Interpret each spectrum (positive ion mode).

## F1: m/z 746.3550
strong (>30%): 327.1569 [C20H23O4+] 309.1464 [C20H21O3+] 291.1360 [C20H19O2+] 281.1514 [C19H21O2+] 105.0329 [C7H5O+]
medium (5-30%): 449.1932 [C27H29O6+] 431.1833 [C27H27O5+] 425.2290 [C26H33O5+] 413.1714 [C27H25O4+] 407.2184 [C26H31O4+] 369.1660 [C29H21+] 328.1590 310.1491 292.1395 267.1360 [C18H19O2+] 263.1416 [C19H19O+] 249.1255 [C18H17O+] 239.1394 235.1475 [C18H19+] 223.1098 191.0686 163.0735
weak (<5%): 547.2659 [C33H39O7+] 385.1766 241.1190 239.1045 221.1324 [C17H17+] 71.0865 [C5H11+]
Identity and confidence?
Ion C42H52NO11+, likely [M+NH4]+ of C42H48O11; structure open. Likely class: Prenol lipids. RT 648 s.

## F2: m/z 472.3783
strong (>30%): 455.3494 [C30H47O3+ (loss of NH3)] 437.3388 [C30H45O2+ (loss of H2O + NH3)] 409.3439 [C29H45O+ (loss of CH5NO2)]
medium (5-30%): 472.3754 [C30H50NO3+ precursor] 456.3523 438.3412 410.3467 391.3322 249.1828 205.1575 [C14H21O+] 203.1781 [C15H23+] 201.1625 [C15H21+] 189.1617 177.1617 163.1463
weak (<5%): 411.3576 329.2445 261.1829 247.1659 235.1675 221.1894 207.1732 206.1601 204.1818 191.1775 187.1469 [C14H19+] 175.1464 109.1009
Which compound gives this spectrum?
Ion C30H50NO3+, likely [M+NH4]+ of C30H46O3; structure open. RT 658 s.

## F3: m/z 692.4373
strong (>30%): 327.1571 [C20H23O4+] 309.1463 [C20H21O3+]
medium (5-30%): 541.3109 443.2405 [C26H35O6+] 425.2296 407.2181 397.2345 [C25H33O4+] 328.1591 310.1502 299.1617 297.1469 [C19H21O3+] 291.1357 [C20H19O2+] 281.1502 279.1363 [C19H19O2+] 263.1410 [C19H19O+] 213.1246 211.1100 197.0937 195.1146 191.0690 [C11H11O3+] 153.0900 [C9H13O2+] 99.0795 [C6H11O+] 71.0854 [C5H11+]
weak (<5%): 426.2308 253.1229 [C17H17O2+] 235.1497 235.1101 [C17H15O+] 169.0638 [C12H9O+]
Annotation?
Composition C38H62NO10+; not identified further. Likely class: Prenol lipids. RT 660 s.

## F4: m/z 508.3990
strong (>30%): 203.1779 [C15H23+] 201.1643 [C15H21+] 189.1630 [C14H21+] 177.1615 175.1445 173.1324 [C13H17+] 161.1313 [C12H17+] 159.1153 157.1004 [C12H13+] 149.1312 [C11H17+] 147.1154 145.0987 135.1159 [C10H15+] 133.0996 131.0835 123.1158 [C9H15+] 121.0992 109.1011 [C8H13+] 107.0845 [C8H11+] 105.0678 95.0860 [C7H11+] 95.0482 [C6H7O+] 93.0689 [C7H9+] 81.0702 [C6H9+]
medium (5-30%): 423.3573 215.1802 [C16H23+] 187.1460 163.1488 [C12H19+]
Identity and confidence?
Ion C30H54NO5+, likely [M+NH4]+ of C30H50O5; structure open. RT 661 s.

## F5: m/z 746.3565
strong (>30%): 327.1573 [C20H23O4+] 309.1470 [C20H21O3+] 291.1360 [C20H19O2+] 281.1524 [C19H21O2+] 105.0331 [C7H5O+]
medium (5-30%): 449.1931 [C27H29O6+] 431.1846 [C27H27O5+] 425.2306 [C26H33O5+] 413.1725 [C27H25O4+] 407.2184 385.1783 [C26H25O3+] 369.1650 [C29H21+] 328.1599 310.1507 292.1405 267.1366 [C18H19O2+] 263.1419 [C19H19O+] 223.1103 [C16H15O+] 191.0684 163.0745 [C10H11O2+]
weak (<5%): 553.2203 [C34H33O7+] 351.1569 [C22H23O4+] 249.1267 [C18H17O+] 239.1057 [C16H15O2+] 235.1443 221.1309 [C17H17+] 189.0905 [C12H13O2+] 187.0740 [C12H11O2+]
What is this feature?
Ion C42H52NO11+, likely [M+NH4]+ of C42H48O11; structure open. Likely class: Prenol lipids. RT 649 s.

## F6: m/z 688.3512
strong (>30%): 329.1723 [C20H25O4+] 311.1627 [C20H23O3+] 293.1525 [C20H21O2+] 265.1568 [C19H21O+] 105.0330 [C7H5O+]
medium (5-30%): 537.2250 531.2728 [C33H39O6+] 433.1984 [C27H29O5+] 415.1879 [C27H27O4+] 409.2344 [C26H33O4+] 387.1929 [C26H27O3+] 330.1757 312.1651 294.1545 283.1677 [C19H23O2+] 275.1425 [C20H19O+] 269.1520 [C18H21O2+] 251.1404 247.1457 241.1209 [C16H17O2+] 237.1612 215.1052 [C14H15O2+] 191.0686 189.0902 [C12H13O2+] 165.0892 163.0735 159.0795 [C11H11O+] 147.0797 [C10H11O+]
What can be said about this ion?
Ion C40H50NO9+, likely [M+NH4]+ of C40H46O9; structure open. Likely class: Prenol lipids. RT 676 s.
Possible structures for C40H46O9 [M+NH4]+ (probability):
- CC1=CC2C(=O)C3(C=C(C)C(OC(=O)c4ccccc4)C3(O)C1O)C(C)CC1(OC(=O)C(C)C(C)C)C2C1(C)COC(=O)c1ccccc1 (in silico), p=0.07
- CC1=CC2C(=O)C3(C=C(C)C(OC(=O)C(C)C(C)C)C3(O)C1O)C(C)CC1(OC(=O)c3ccccc3)C2C1(C)COC(=O)c1ccccc1, p=0.06
- something else, p=0.87

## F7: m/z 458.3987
strong (>30%): 441.3697 [C30H49O2+ (loss of NH3)] 423.3589 [C30H47O+ (loss of H2O + NH3)] 177.1625 [C13H21+]
medium (5-30%): 442.3723 424.3617 411.3597 [C29H47O+ (loss of CH5NO)] 405.3493 [C30H45+ (loss of 2 H2O + NH3)] 313.2515 [C22H33O+] 245.1893 [C17H25O+] 233.1892 [C16H25O+] 219.1720 217.1936 [C16H25+] 215.1781 [C16H23+] 207.1726 203.1769 201.1621 195.1730 [C13H23O+] 191.1783 [C14H23+] 189.1616 178.1662 149.1305 133.0997 121.0995 109.1005 [C8H13+] 95.0835
weak (<5%): 187.1463 175.1466 147.1147
Best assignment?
Composition C30H52NO2+; not identified further. RT 673 s.

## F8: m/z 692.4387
strong (>30%): 425.2299 327.1568 [C20H23O4+] 309.1465 [C20H21O3+]
medium (5-30%): 675.4051 [C38H59O10+ (loss of NH3)] 559.3219 541.3124 443.2388 426.2313 407.2189 397.2346 [C25H33O4+] 328.1607 310.1493 299.1629 [C19H23O3+] 297.1467 [C19H21O3+] 291.1360 [C20H19O2+] 281.1511 279.1360 [C19H19O2+] 263.1408 235.1111 [C17H15O+] 213.1242 211.1108 [C15H15O+] 195.1164 [C15H15+] 191.0678 153.0893 99.0798 [C6H11O+]
weak (<5%): 253.1548 169.0647 [C12H9O+] 71.0859 [C5H11+]
Best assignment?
Ion C38H62NO10+, likely [M+NH4]+ of C38H58O10; structure open. Likely class: Prenol lipids. RT 662 s.

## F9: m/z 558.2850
strong (>30%): 297.1827 [C20H25O2+] 279.1718 269.1878 [C19H25O+] 241.1199 215.1050 [C14H15O2+] 159.0793 [C11H11O+] 105.0327 [C7H5O+]
medium (5-30%): 419.2203 [C27H31O4+] 401.2070 298.1841 255.1360 [C17H19O2+] 251.1766 239.1408 237.1248 229.1207 [C15H17O2+] 227.1047 223.1469 [C17H19+] 213.1263 [C15H17O+] 211.1104 [C15H15O+] 209.1308 [C16H17+] 203.1049 201.0892 191.1058 [C12H15O2+] 187.0735 185.0936 173.0944 161.0951 [C11H13O+] 161.0576
Identity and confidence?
Ion C34H40NO6+, likely [M+NH4]+ of C34H36O6; structure open. RT 668 s.

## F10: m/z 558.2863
strong (>30%): 297.1831 [C20H25O2+] 269.1881 [C19H25O+] 215.1058 [C14H15O2+] 105.0330 [C7H5O+]
medium (5-30%): 419.2198 [C27H31O4+] 401.2080 [C27H29O3+] 298.1861 279.1732 [C20H23O+] 255.1372 [C17H19O2+] 251.1776 [C19H23+] 241.1205 [C16H17O2+] 237.1239 229.1200 227.1059 [C15H15O2+] 223.1468 [C17H19+] 209.1308 [C16H17+] 201.0905 [C13H13O2+] 187.0738 185.0945 159.0794 [C11H11O+]
weak (<5%): 270.1900 261.1614 239.1407 213.1257 [C15H17O+] 211.1098 203.1055 [C13H15O2+] 173.0945 161.0589 [C10H9O2+]
What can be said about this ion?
Ion C34H40NO6+, likely [M+NH4]+ of C34H36O6; structure open. RT 670 s.

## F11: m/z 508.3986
strong (>30%): 439.3556 423.3558 203.1773 201.1611 189.1627 [C14H21+] 185.1327 [C14H17+] 177.1624 [C13H21+] 175.1463 173.1296 161.1323 [C12H17+] 159.1151 149.1322 [C11H17+] 147.1156 [C11H15+] 145.0994 137.1339 135.1160 [C10H15+] 133.1014 [C10H13+] 125.0954 [C8H13O+] 123.1154 121.1001 [C9H13+] 119.0843 [C9H11+] 109.1002 [C8H13+] 107.0846 [C8H11+] 95.0837 93.0703 [C7H9+] 81.0689 [C6H9+]
medium (5-30%): 227.1787 [C17H23+] 187.1470 [C14H19+]
What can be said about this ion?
Ion C30H54NO5+, likely [M+NH4]+ of C30H50O5; structure open. RT 646 s.

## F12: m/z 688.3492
strong (>30%): 329.1720 311.1623 [C20H23O3+] 293.1521 [C20H21O2+] 283.1674 [C19H23O2+] 265.1567 [C19H21O+] 105.0330 [C7H5O+]
medium (5-30%): 531.2722 [C33H39O6+] 433.1977 [C27H29O5+] 415.1870 [C19H29NO9+•] 409.2364 [C26H33O4+] 387.1917 312.1646 294.1548 275.1410 [C20H19O+] 269.1504 251.1418 [C18H19O+] 247.1456 241.1203 237.1622 [C18H21+] 223.1104 [C16H15O+] 215.1058 [C14H15O2+] 211.1103 [C15H15O+] 193.0845 [C11H13O3+] 191.0687 [C11H11O3+] 189.0887 165.0899 [C10H13O2+] 163.0740 159.0790
Annotation?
Composition C40H50NO9+; not identified further. Likely class: Prenol lipids. RT 675 s.

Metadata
Organism or sample type: Euphorbia cyparissias
Acquired on: Maxis II q-TOF
Preparation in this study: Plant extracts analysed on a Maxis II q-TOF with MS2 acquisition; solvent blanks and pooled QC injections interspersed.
Data set: Various plant parts
